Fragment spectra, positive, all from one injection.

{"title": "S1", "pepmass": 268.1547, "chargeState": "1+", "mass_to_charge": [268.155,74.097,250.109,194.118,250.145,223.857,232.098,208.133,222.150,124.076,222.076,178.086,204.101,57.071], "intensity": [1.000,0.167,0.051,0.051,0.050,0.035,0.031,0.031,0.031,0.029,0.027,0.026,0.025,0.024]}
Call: Ion formula C14H22NO4+; adduct and structure open. (p = 0.95). tR 1.2 min.
Assigned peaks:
m/z 268.155 C14H22NO4+ precursor
m/z 250.145 C14H20NO3+ (loss of H2O)
m/z 222.150 C13H20NO2+ (loss of CH2O2)
m/z 208.133 C12H18NO2+ (loss of C2H4O2)
m/z 194.118 C11H16NO2+ (loss of C3H6O2)
m/z 124.076 C7H10NO+ (loss of C7H12O3)
m/z 74.097 C4H12N+ (loss of C10H10O4)
m/z 57.071 C4H9+
Candidates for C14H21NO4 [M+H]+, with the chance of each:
Aspersitin, CCC(C)C(=O)C1=C(N)C(C)(O)C(=O)C(C)=C1OC, p=18%
other, p=82%

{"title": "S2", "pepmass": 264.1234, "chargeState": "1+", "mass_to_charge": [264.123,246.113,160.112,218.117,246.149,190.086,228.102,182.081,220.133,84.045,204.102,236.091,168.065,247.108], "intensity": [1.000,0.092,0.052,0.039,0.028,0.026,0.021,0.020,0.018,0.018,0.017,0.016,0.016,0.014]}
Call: Ion formula C14H18NO4+; adduct and structure open. (p = 1.00). tR 1.3 min.
Assigned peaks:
m/z 264.123 C14H18NO4+ precursor
m/z 246.113 C14H16NO3+ (loss of H2O)
m/z 228.102 C14H14NO2+ (loss of 2 H2O)
m/z 218.117 C13H16NO2+ (loss of CH2O2)
m/z 204.102 C12H14NO2+ (loss of C2H4O2)
m/z 190.086 C11H12NO2+ (loss of C3H6O2)
m/z 168.065 C8H10NO3+ (loss of C6H8O)
m/z 160.112 C11H14N+ (loss of C3H4O4)
m/z 84.045 C4H6NO+ (loss of C10H12O3)

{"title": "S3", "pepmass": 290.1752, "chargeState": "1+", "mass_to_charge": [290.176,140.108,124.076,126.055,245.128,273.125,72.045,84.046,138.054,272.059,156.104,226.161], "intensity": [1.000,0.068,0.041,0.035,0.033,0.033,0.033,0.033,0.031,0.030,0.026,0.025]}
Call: Ion formula C17H24NO3+; adduct and structure open. (p = 0.92). tR 1.3 min.
Assigned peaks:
m/z 290.176 C17H24NO3+ precursor
m/z 140.108 C8H14NO+ (loss of C9H10O2)
m/z 138.054 C7H8NO2+ (loss of C10H16O)
m/z 126.055 C6H8NO2+ (loss of C11H16O)
m/z 124.076 C7H10NO+ (loss of C10H14O2)
m/z 72.045 C3H6NO+

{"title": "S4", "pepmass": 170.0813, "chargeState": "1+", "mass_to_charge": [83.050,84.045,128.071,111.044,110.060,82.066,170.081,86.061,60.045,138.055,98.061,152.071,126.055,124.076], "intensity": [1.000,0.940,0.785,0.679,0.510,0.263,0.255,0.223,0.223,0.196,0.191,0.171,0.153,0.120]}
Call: Ion formula C8H12NO3+; adduct and structure open. (p = 1.00). tR 1.3 min.
Assigned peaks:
m/z 170.081 C8H12NO3+ precursor
m/z 152.071 C8H10NO2+ (loss of H2O)
m/z 138.055 C7H8NO2+ (loss of CH4O)
m/z 128.071 C6H10NO2+ (loss of C2H2O)
m/z 126.055 C6H8NO2+ (loss of C2H4O)
m/z 124.076 C7H10NO+ (loss of CH2O2)
m/z 111.044 C6H7O2+ (loss of C2H5NO)
m/z 110.060 C6H8NO+ (loss of C2H4O2)
m/z 98.061 C5H8NO+ (loss of C3H4O2)
m/z 86.061 C4H8NO+ (loss of C4H4O2)
m/z 84.045 C4H6NO+ (loss of C4H6O2)
m/z 83.050 C5H7O+ (loss of C3H5NO2)
m/z 82.066 C5H8N+ (loss of C3H4O3)
m/z 60.045 C2H6NO+ (loss of C6H6O2)

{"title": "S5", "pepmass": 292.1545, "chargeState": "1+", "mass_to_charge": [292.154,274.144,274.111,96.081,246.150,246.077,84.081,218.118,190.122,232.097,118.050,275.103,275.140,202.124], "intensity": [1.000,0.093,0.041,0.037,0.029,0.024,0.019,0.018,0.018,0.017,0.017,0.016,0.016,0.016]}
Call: Ion formula C16H22NO4+; adduct and structure open. (p = 0.97). tR 1.4 min.
Assigned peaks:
m/z 292.154 C16H22NO4+ precursor
m/z 274.144 C16H20NO3+ (loss of H2O)
m/z 246.150 C15H20NO2+ (loss of CH2O2)
m/z 232.097 C13H14NO3+ (loss of C3H8O)
m/z 218.118 C13H16NO2+ (loss of C3H6O2)
m/z 202.124 C13H16NO+ (loss of C3H6O3)
m/z 118.050 C4H8NO3+ (loss of C12H14O)
m/z 96.081 C6H10N+ (loss of C10H12O4)
m/z 84.081 C5H10N+

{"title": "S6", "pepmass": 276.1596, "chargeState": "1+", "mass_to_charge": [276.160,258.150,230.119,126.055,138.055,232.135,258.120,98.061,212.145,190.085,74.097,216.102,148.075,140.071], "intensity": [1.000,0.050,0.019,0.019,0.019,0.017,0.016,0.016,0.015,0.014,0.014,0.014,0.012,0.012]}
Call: Ion formula C16H22NO3+; adduct and structure open. (p = 0.98). tR 1.5 min.
Assigned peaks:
m/z 276.160 C16H22NO3+ precursor
m/z 258.150 C16H20NO2+ (loss of H2O)
m/z 232.135 C14H18NO2+ (loss of C2H4O)
m/z 230.119 C14H16NO2+ (loss of C2H6O)
m/z 216.102 C13H14NO2+ (loss of C3H8O)
m/z 212.145 C15H18N+ (loss of CH2O2 + H2O)
m/z 140.071 C7H10NO2+ (loss of C9H12O)
m/z 138.055 C7H8NO2+ (loss of C9H14O)
m/z 126.055 C6H8NO2+ (loss of C10H14O)
m/z 98.061 C5H8NO+ (loss of C11H14O2)
m/z 74.097 C4H12N+

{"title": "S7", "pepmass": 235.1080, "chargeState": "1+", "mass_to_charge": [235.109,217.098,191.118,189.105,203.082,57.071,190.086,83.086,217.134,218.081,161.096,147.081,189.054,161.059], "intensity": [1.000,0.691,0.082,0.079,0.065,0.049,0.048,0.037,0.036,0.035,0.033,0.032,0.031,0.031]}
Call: Ion formula C12H15N2O3+; adduct and structure open. (p = 1.00). tR 1.5 min.
Assigned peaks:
m/z 235.109 C12H15N2O3+ precursor
m/z 218.081 C12H12NO3+ (loss of NH3)
m/z 217.098 C12H13N2O2+ (loss of H2O)
m/z 203.082 C11H11N2O2+ (loss of CH4O)
m/z 191.118 C11H15N2O+ (loss of CO2)
m/z 190.086 C11H12NO2+ (loss of CH3NO)
m/z 161.096 C11H13O+ (loss of CH2N2O2)
m/z 161.059 C10H9O2+ (loss of C2H6N2O)
m/z 147.081 C10H11O+ (loss of C2H4N2O2)
m/z 83.086 C6H11+ (loss of C6H4N2O3)
m/z 57.071 C4H9+ (loss of C8H6N2O3)

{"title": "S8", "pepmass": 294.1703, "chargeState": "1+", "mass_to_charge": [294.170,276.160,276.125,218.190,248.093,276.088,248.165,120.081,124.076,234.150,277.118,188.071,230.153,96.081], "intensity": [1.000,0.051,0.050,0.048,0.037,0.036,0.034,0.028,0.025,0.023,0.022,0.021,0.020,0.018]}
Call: Ion formula C16H24NO4+; adduct and structure open. (p = 0.97). tR 1.5 min.
Assigned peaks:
m/z 294.170 C16H24NO4+ precursor
m/z 276.160 C16H22NO3+ (loss of H2O)
m/z 248.165 C15H22NO2+ (loss of CH2O2)
m/z 234.150 C14H20NO2+ (loss of C2H4O2)
m/z 124.076 C7H10NO+ (loss of C9H14O3)
m/z 120.081 C8H10N+ (loss of C8H14O4)
m/z 96.081 C6H10N+ (loss of C10H14O4)

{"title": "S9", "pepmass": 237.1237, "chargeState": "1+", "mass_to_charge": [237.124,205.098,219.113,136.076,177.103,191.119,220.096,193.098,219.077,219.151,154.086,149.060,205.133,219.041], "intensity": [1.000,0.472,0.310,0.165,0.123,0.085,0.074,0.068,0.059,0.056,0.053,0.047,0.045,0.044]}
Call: Ion formula C12H17N2O3+; adduct and structure open. (p = 0.96). tR 1.6 min.
Assigned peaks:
m/z 237.124 C12H17N2O3+ precursor
m/z 219.113 C12H15N2O2+ (loss of H2O)
m/z 205.098 C11H13N2O2+ (loss of CH4O)
m/z 193.098 C10H13N2O2+ (loss of C2H4O)
m/z 191.119 C11H15N2O+ (loss of CH2O2)
m/z 177.103 C10H13N2O+ (loss of C2H4O2)
m/z 154.086 C8H12NO2+ (loss of C4H5NO)
m/z 149.060 C9H9O2+ (loss of C3H8N2O)
m/z 136.076 C8H10NO+ (loss of C4H7NO2)

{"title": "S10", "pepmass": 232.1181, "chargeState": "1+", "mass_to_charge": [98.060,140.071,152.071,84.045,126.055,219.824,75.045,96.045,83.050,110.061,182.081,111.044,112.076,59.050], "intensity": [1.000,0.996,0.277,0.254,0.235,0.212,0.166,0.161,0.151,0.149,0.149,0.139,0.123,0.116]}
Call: Ion formula C10H18NO5+; adduct and structure open. (p = 0.99). tR 1.6 min.
Assigned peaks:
m/z 182.081 C9H12NO3+ (loss of CH6O2)
m/z 152.071 C8H10NO2+ (loss of C2H8O3)
m/z 140.071 C7H10NO2+ (loss of C3H8O3)
m/z 126.055 C6H8NO2+ (loss of C4H10O3)
m/z 112.076 C6H10NO+ (loss of C4H8O4)
m/z 111.044 C6H7O2+ (loss of C4H11NO3)
m/z 110.061 C6H8NO+ (loss of C4H10O4)
m/z 98.060 C5H8NO+ (loss of C5H10O4)
m/z 96.045 C5H6NO+ (loss of C5H12O4)
m/z 84.045 C4H6NO+ (loss of C6H12O4)
m/z 83.050 C5H7O+ (loss of C5H11NO4)
m/z 75.045 C3H7O2+ (loss of C7H11NO3)
m/z 59.050 C3H7O+ (loss of C7H11NO4)

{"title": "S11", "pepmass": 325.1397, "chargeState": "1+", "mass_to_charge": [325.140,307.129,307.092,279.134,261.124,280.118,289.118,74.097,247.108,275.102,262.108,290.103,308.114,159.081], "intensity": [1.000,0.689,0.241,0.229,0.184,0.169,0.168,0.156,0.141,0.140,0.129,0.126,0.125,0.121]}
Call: Ion formula C15H21N2O6+; adduct and structure open. (p = 0.96). tR 1.6 min.
Assigned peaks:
m/z 325.140 C15H21N2O6+ precursor
m/z 308.114 C15H18NO6+ (loss of NH3)
m/z 307.129 C15H19N2O5+ (loss of H2O)
m/z 290.103 C15H16NO5+ (loss of H2O + NH3)
m/z 280.118 C14H18NO5+ (loss of CH3NO)
m/z 279.134 C14H19N2O4+ (loss of CH2O2)
m/z 262.108 C14H16NO4+ (loss of CH5NO2)
m/z 261.124 C14H17N2O3+ (loss of CH2O2 + H2O)
m/z 247.108 C13H15N2O3+ (loss of C2H6O3)
m/z 159.081 C11H11O+ (loss of C4H10N2O5)
m/z 74.097 C4H12N+

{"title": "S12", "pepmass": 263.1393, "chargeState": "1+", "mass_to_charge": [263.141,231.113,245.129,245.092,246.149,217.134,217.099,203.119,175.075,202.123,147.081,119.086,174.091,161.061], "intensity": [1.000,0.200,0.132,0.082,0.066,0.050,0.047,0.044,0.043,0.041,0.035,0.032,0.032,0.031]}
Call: Ion formula C14H19N2O3+; adduct and structure open. (p = 0.98). tR 1.6 min.
Assigned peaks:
m/z 263.141 C14H19N2O3+ precursor
m/z 245.129 C14H17N2O2+ (loss of H2O)
m/z 231.113 C13H15N2O2+ (loss of CH4O)
m/z 217.134 C13H17N2O+ (loss of CH2O2)
m/z 217.099 C12H13N2O2+ (loss of C2H6O)
m/z 203.119 C12H15N2O+ (loss of C2H4O2)
m/z 202.123 C13H16NO+ (loss of CH3NO2)
m/z 175.075 C11H11O2+ (loss of C3H8N2O)
m/z 174.091 C11H12NO+ (loss of C3H7NO2)
m/z 161.061 C10H9O2+ (loss of C4H10N2O)
m/z 147.081 C10H11O+ (loss of C4H8N2O2)
m/z 119.086 C9H11+ (loss of C5H8N2O3)

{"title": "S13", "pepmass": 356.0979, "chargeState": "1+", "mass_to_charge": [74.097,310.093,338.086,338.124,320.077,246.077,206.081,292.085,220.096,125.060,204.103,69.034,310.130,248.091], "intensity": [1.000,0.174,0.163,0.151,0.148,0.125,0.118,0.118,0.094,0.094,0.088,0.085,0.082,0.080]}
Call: Tentative composition C15H18NO9+. (p = 0.81). tR 1.6 min.
Assigned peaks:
m/z 320.077 C15H14NO7+ (loss of 2 H2O)
m/z 310.093 C14H16NO7+ (loss of CH2O2)
m/z 246.077 C13H12NO4+ (loss of C2H6O5)
m/z 204.103 C12H14NO2+ (loss of C3H4O7)
m/z 125.060 C7H9O2+
m/z 74.097 C4H12N+
m/z 69.034 C4H5O+

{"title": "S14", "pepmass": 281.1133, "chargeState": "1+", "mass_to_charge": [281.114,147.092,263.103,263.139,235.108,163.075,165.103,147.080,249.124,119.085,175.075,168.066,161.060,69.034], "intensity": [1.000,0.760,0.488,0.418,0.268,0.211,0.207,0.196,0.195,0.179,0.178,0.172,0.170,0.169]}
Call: Ion formula C13H17N2O5+; adduct and structure open. (p = 1.00). tR 1.8 min.
Assigned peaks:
m/z 281.114 C13H17N2O5+ precursor
m/z 263.103 C13H15N2O4+ (loss of H2O)
m/z 235.108 C12H15N2O3+ (loss of CH2O2)
m/z 168.066 C8H10NO3+ (loss of C5H7NO2)
m/z 165.103 C9H13N2O+ (loss of C4H4O4)
m/z 163.075 C10H11O2+ (loss of C3H6N2O3)
m/z 161.060 C10H9O2+ (loss of C3H8N2O3)
m/z 147.092 C9H11N2+ (loss of C4H6O5)
m/z 147.080 C10H11O+ (loss of C3H6N2O4)
m/z 119.085 C9H11+ (loss of C4H6N2O5)
m/z 69.034 C4H5O+

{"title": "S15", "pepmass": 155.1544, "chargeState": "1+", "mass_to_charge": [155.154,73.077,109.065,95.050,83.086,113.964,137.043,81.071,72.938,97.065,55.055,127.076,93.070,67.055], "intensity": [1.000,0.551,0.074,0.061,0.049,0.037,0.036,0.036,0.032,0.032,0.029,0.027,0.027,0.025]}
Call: Ion formula C9H19N2+; adduct and structure open. Class: Organonitrogen compounds. (p = 0.99). tR 1.8 min.
Assigned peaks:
m/z 155.154 C9H19N2+ precursor
m/z 83.086 C6H11+ (loss of C3H8N2)
m/z 81.071 C6H9+ (loss of C3H10N2)
m/z 73.077 C3H9N2+ (loss of C6H10)
m/z 67.055 C5H7+ (loss of C4H12N2)
m/z 55.055 C4H7+ (loss of C5H12N2)

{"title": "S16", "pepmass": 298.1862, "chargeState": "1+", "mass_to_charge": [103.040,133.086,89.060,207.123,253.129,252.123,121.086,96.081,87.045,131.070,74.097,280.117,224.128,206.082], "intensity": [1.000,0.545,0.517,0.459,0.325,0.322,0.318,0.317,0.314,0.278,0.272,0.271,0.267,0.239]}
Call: Ion formula C12H28NO7+; adduct and structure open. (p = 0.96). tR 1.8 min.
Assigned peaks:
m/z 253.129 C10H21O7+ (loss of C2H7N)
m/z 207.123 C9H19O5+ (loss of C3H9NO2)
m/z 133.086 C6H13O3+ (loss of C6H15NO4)
m/z 131.070 C6H11O3+ (loss of C6H17NO4)
m/z 121.086 C5H13O3+ (loss of C7H15NO4)
m/z 103.040 C4H7O3+ (loss of C8H21NO4)
m/z 89.060 C4H9O2+
m/z 87.045 C4H7O2+

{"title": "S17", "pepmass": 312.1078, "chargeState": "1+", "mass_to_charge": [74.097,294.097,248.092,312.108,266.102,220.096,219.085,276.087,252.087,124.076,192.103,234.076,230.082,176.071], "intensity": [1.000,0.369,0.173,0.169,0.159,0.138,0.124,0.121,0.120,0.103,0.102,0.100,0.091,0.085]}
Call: Likely formula C14H17NO7 ([M+H]+, ion C14H18NO7+). (p = 1.00). tR 1.8 min.
Assigned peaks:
m/z 312.108 C14H18NO7+ precursor
m/z 276.087 C14H14NO5+ (loss of 2 H2O)
m/z 252.087 C12H14NO5+ (loss of C2H4O2)
m/z 248.092 C13H14NO4+ (loss of CH2O2 + H2O)
m/z 230.082 C13H12NO3+ (loss of CH6O4)
m/z 192.103 C11H14NO2+ (loss of C3H4O5)
m/z 176.071 C10H10NO2+ (loss of C4H8O5)
m/z 124.076 C7H10NO+ (loss of C7H8O6)
m/z 74.097 C4H12N+
Candidates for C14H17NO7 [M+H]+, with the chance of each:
Dhurrin, N#CC(OC1OC(CO)C(O)C(O)C1O)c1ccc(O)cc1, p=39%
p-Glucosyloxymandelonitrile, N#CC(O)c1ccc(OC2OC(CO)C(O)C(O)C2O)cc1, p=3%
other, p=58%

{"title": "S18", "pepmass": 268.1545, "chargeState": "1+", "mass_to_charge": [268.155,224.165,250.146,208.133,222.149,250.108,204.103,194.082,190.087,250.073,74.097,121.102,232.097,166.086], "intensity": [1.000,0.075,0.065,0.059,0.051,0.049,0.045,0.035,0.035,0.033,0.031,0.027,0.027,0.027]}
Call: Ion formula C14H22NO4+; adduct and structure open. (p = 0.99). tR 1.9 min.
Assigned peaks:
m/z 268.155 C14H22NO4+ precursor
m/z 224.165 C13H22NO2+ (loss of CO2)
m/z 222.149 C13H20NO2+ (loss of CH2O2)
m/z 208.133 C12H18NO2+ (loss of C2H4O2)
m/z 204.103 C12H14NO2+ (loss of C2H8O2)
m/z 194.082 C10H12NO3+ (loss of C4H10O)
m/z 190.087 C11H12NO2+ (loss of C3H10O2)
m/z 166.086 C9H12NO2+ (loss of C5H10O2)
m/z 121.102 C9H13+ (loss of C5H9NO4)
m/z 74.097 C4H12N+ (loss of C10H10O4)

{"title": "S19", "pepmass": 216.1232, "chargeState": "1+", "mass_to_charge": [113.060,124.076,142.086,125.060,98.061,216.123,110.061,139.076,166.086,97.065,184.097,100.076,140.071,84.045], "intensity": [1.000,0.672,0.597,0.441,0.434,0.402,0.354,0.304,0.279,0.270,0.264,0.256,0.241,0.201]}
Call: Ion formula C10H18NO4+; adduct and structure open. (p = 1.00). tR 1.9 min.
Assigned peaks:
m/z 216.123 C10H18NO4+ precursor
m/z 184.097 C9H14NO3+ (loss of CH4O)
m/z 166.086 C9H12NO2+ (loss of CH6O2)
m/z 142.086 C7H12NO2+ (loss of C3H6O2)
m/z 140.071 C7H10NO2+ (loss of C3H8O2)
m/z 139.076 C8H11O2+ (loss of C2H7NO2)
m/z 125.060 C7H9O2+ (loss of C3H9NO2)
m/z 124.076 C7H10NO+ (loss of C3H8O3)
m/z 113.060 C6H9O2+ (loss of C4H9NO2)
m/z 110.061 C6H8NO+ (loss of C4H10O3)
m/z 100.076 C5H10NO+ (loss of C5H8O3)
m/z 98.061 C5H8NO+ (loss of C5H10O3)
m/z 97.065 C6H9O+ (loss of C4H9NO3)
m/z 84.045 C4H6NO+ (loss of C6H12O3)

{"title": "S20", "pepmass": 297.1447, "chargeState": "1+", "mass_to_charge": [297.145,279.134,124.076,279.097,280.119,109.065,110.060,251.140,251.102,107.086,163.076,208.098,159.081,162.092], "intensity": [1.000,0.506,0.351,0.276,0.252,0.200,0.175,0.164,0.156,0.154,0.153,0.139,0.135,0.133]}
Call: Ion formula C14H21N2O5+; adduct and structure open. (p = 0.98). tR 1.9 min.
Assigned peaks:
m/z 297.145 C14H21N2O5+ precursor
m/z 280.119 C14H18NO5+ (loss of NH3)
m/z 279.134 C14H19N2O4+ (loss of H2O)
m/z 251.140 C13H19N2O3+ (loss of CH2O2)
m/z 208.098 C11H14NO3+ (loss of C3H7NO2)
m/z 163.076 C10H11O2+ (loss of C4H10N2O3)
m/z 162.092 C10H12NO+ (loss of C4H9NO4)
m/z 159.081 C11H11O+ (loss of C3H10N2O4)
m/z 124.076 C7H10NO+ (loss of C7H11NO4)
m/z 110.060 C6H8NO+ (loss of C8H13NO4)
m/z 109.065 C7H9O+ (loss of C7H12N2O4)
m/z 107.086 C8H11+ (loss of C6H10N2O5)

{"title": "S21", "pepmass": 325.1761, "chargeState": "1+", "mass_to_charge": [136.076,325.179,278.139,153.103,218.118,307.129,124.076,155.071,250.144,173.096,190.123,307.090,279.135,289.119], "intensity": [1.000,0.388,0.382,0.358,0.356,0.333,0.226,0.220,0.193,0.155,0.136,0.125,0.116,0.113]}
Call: Tentative composition C16H25N2O5+. (p = 0.60). tR 1.9 min.
Assigned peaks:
m/z 325.179 C16H25N2O5+ precursor
m/z 279.135 C14H19N2O4+ (loss of C2H6O)
m/z 278.139 C15H20NO4+ (loss of CH5NO)
m/z 250.144 C14H20NO3+ (loss of C2H5NO2)
m/z 218.118 C13H16NO2+ (loss of C3H9NO3)
m/z 190.123 C12H16NO+ (loss of C4H9NO4)
m/z 173.096 C12H13O+ (loss of C4H12N2O4)
m/z 155.071 C8H11O3+ (loss of C8H14N2O2)
m/z 153.103 C8H13N2O+ (loss of C8H12O4)
m/z 136.076 C8H10NO+ (loss of C8H15NO4)
m/z 124.076 C7H10NO+

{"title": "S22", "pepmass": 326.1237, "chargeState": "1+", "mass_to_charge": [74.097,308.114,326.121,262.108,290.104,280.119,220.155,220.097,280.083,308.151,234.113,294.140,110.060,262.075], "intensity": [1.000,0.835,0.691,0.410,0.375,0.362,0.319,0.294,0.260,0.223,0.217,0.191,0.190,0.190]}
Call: Likely formula C15H19NO7 ([M+H]+, ion C15H20NO7+). (p = 0.84). tR 2.0 min.
Assigned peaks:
m/z 308.114 C15H18NO6+ (loss of H2O)
m/z 290.104 C15H16NO5+ (loss of 2 H2O)
m/z 280.119 C14H18NO5+ (loss of CH2O2)
m/z 280.083 C13H14NO6+ (loss of C2H6O)
m/z 262.108 C14H16NO4+ (loss of CH2O2 + H2O)
m/z 234.113 C13H16NO3+ (loss of C2H4O4)
m/z 220.097 C12H14NO3+ (loss of C3H6O4)
m/z 110.060 C6H8NO+
m/z 74.097 C4H12N+

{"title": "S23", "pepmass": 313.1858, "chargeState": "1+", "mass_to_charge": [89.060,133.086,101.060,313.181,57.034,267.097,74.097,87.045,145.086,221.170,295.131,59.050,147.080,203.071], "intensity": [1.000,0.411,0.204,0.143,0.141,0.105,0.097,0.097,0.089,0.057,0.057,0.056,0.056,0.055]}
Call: Likely formula C13H28O8 ([M+H]+, ion C13H29O8+). (p = 0.97). tR 2.1 min.
Assigned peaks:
m/z 147.080 C10H11O+ (loss of C3H18O7)
m/z 145.086 C7H13O3+ (loss of C6H16O5)
m/z 133.086 C6H13O3+ (loss of C7H16O5)
m/z 101.060 C5H9O2+
m/z 89.060 C4H9O2+
m/z 87.045 C4H7O2+
m/z 59.050 C3H7O+
m/z 57.034 C3H5O+

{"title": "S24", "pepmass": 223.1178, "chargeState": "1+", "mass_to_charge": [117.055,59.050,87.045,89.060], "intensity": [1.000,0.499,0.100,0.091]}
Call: Likely formula C9H18O6 ([M+H]+, ion C9H19O6+). Class: Carboxylic acids and derivatives. (p = 0.97). tR 2.1 min.
Assigned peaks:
m/z 117.055 C5H9O3+ (loss of C4H10O3)
m/z 89.060 C4H9O2+ (loss of C5H10O4)
m/z 87.045 C4H7O2+ (loss of C5H12O4)
m/z 59.050 C3H7O+ (loss of C6H12O5)
Candidates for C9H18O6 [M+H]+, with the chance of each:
methyl 2-[2-[2-(2-hydroxyethoxy)ethoxy]ethoxy]acetate, COC(=O)COCCOCCOCCO, p=22%
2-[2-(2-hydroxyethoxy)ethoxy]ethyl 2-methoxyacetate, COCC(=O)OCCOCCOCCO, p=12%
other, p=66%

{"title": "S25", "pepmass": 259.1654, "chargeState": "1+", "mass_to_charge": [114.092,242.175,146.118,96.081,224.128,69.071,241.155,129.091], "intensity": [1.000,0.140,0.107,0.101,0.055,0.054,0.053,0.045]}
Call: Likely formula C12H22N2O4 ([M+H]+, ion C12H23N2O4+). Class: Fatty Acyls. (p = 0.96). tR 2.2 min.
Assigned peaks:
m/z 241.155 C12H21N2O3+ (loss of H2O)
m/z 224.128 C12H18NO3+ (loss of H2O + NH3)
m/z 146.118 C7H16NO2+ (loss of C5H7NO2)
m/z 129.091 C7H13O2+ (loss of C5H10N2O2)
m/z 114.092 C6H12NO+ (loss of C6H11NO3)
m/z 96.081 C6H10N+ (loss of C6H13NO4)
m/z 69.071 C5H9+ (loss of C7H14N2O4)

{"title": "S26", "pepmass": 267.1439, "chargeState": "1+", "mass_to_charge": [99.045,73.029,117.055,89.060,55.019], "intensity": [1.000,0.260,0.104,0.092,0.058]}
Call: Likely formula C11H22O7 ([M+H]+, ion C11H23O7+). (p = 0.99). tR 2.2 min.
Assigned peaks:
m/z 117.055 C5H9O3+ (loss of C6H14O4)
m/z 99.045 C5H7O2+ (loss of C6H16O5)
m/z 89.060 C4H9O2+ (loss of C7H14O5)
m/z 73.029 C3H5O2+ (loss of C8H18O5)
m/z 55.019 C3H3O+
Candidates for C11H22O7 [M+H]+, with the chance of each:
O=C(O)CCOCCOCCOCCOCCO (in silico), p=4%
O=C(CCO)OCCOCCOCCOCCO (in silico), p=3%
O=C(CCOCCO)OCCOCCOCCO (in silico), p=3%
other, p=90%

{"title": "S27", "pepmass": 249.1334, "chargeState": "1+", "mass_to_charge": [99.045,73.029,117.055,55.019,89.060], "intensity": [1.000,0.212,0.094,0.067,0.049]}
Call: Ion formula C11H21O6+; adduct and structure open. (p = 0.99). tR 2.2 min.
Assigned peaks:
m/z 117.055 C5H9O3+ (loss of C6H12O3)
m/z 99.045 C5H7O2+ (loss of C6H14O4)
m/z 89.060 C4H9O2+ (loss of C7H12O4)
m/z 73.029 C3H5O2+ (loss of C8H16O4)
m/z 55.019 C3H3O+ (loss of C8H18O5)
Candidates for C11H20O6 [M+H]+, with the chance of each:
2-[2-[2-(2-hydroxyethoxy)ethoxy]ethoxy]ethyl prop-2-enoate, C=CC(=O)OCCOCCOCCOCCO, p=23%
O=C1CCOCCOCCOCCOCCO1 (in silico), p=4%
other, p=73%

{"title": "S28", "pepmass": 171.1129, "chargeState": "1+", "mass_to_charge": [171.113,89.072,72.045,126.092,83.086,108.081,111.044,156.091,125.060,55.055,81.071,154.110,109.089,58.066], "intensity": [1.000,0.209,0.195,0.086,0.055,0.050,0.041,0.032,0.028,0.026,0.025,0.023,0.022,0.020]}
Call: Ion formula C8H15N2O2+; adduct and structure open. (p = 0.94). tR 2.2 min.
Assigned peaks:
m/z 171.113 C8H15N2O2+ precursor
m/z 126.092 C7H12NO+ (loss of CH3NO)
m/z 125.060 C7H9O2+ (loss of CH6N2)
m/z 111.044 C6H7O2+ (loss of C2H8N2)
m/z 108.081 C7H10N+ (loss of CH5NO2)
m/z 89.072 C3H9N2O+ (loss of C5H6O)
m/z 83.086 C6H11+ (loss of C2H4N2O2)
m/z 81.071 C6H9+ (loss of C2H6N2O2)
m/z 72.045 C3H6NO+ (loss of C5H9NO)
m/z 58.066 C3H8N+ (loss of C5H7NO2)
m/z 55.055 C4H7+ (loss of C4H8N2O2)

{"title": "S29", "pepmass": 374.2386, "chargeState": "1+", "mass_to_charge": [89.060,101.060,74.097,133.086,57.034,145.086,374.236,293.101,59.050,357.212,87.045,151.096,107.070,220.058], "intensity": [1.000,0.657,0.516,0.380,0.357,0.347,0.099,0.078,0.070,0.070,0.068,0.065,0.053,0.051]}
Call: Ion formula C15H36NO9+; adduct and structure open. Class: Glycerolipids. (p = 1.00). tR 2.3 min.
Assigned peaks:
m/z 374.236 C15H36NO9+ precursor
m/z 357.212 C15H33O9+ (loss of NH3)
m/z 151.096 C6H15O4+
m/z 145.086 C7H13O3+
m/z 133.086 C6H13O3+
m/z 107.070 C4H11O3+
m/z 101.060 C5H9O2+
m/z 89.060 C4H9O2+
m/z 87.045 C4H7O2+
m/z 59.050 C3H7O+
m/z 57.034 C3H5O+

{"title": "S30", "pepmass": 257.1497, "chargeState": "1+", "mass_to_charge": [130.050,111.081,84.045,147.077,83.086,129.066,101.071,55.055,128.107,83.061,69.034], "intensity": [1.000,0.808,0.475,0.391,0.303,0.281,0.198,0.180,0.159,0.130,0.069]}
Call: Likely formula C12H20N2O4 ([M+H]+, ion C12H21N2O4+). Class: Carboxylic acids and derivatives. (p = 0.74). tR 2.3 min.
Assigned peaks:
m/z 147.077 C5H11N2O3+ (loss of C7H10O)
m/z 130.050 C5H8NO3+ (loss of C7H13NO)
m/z 129.066 C5H9N2O2+ (loss of C7H12O2)
m/z 128.107 C7H14NO+ (loss of C5H7NO3)
m/z 111.081 C7H11O+ (loss of C5H10N2O3)
m/z 101.071 C4H9N2O+ (loss of C8H12O3)
m/z 84.045 C4H6NO+ (loss of C8H15NO3)
m/z 83.086 C6H11+ (loss of C6H10N2O4)
m/z 83.061 C4H7N2+ (loss of C8H14O4)
m/z 69.034 C4H5O+ (loss of C8H16N2O3)
m/z 55.055 C4H7+
Candidates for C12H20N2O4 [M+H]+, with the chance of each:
N(2)-[(2E)-3-methylhex-2-enoyl]-glutamine, CCCC(C)=CC(=O)NC(CCC(N)=O)C(=O)O, p=17%
5-amino-2-(hept-2-enoylamino)-5-oxopentanoic acid, CCCCC=CC(=O)NC(CCC(N)=O)C(=O)O (in silico), p=6%
other, p=77%

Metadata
Source given for the study: environmental samples
MS platform: Q Exactive HF
Study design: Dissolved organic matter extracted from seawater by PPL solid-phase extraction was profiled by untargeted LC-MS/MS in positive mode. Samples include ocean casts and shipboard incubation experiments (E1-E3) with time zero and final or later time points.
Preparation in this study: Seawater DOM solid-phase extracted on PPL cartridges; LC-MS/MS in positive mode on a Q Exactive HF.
Material: seawater dissolved organic matter
Method: LC-MS/MS positive mode, Q Exactive HF
Setting: incubation experiment E3
Extract: PPL solid-phase extraction
Project: LC-MS/MS based non-targeted metabolomics from PPL solid-phase-extracted DOM from EXPORTS
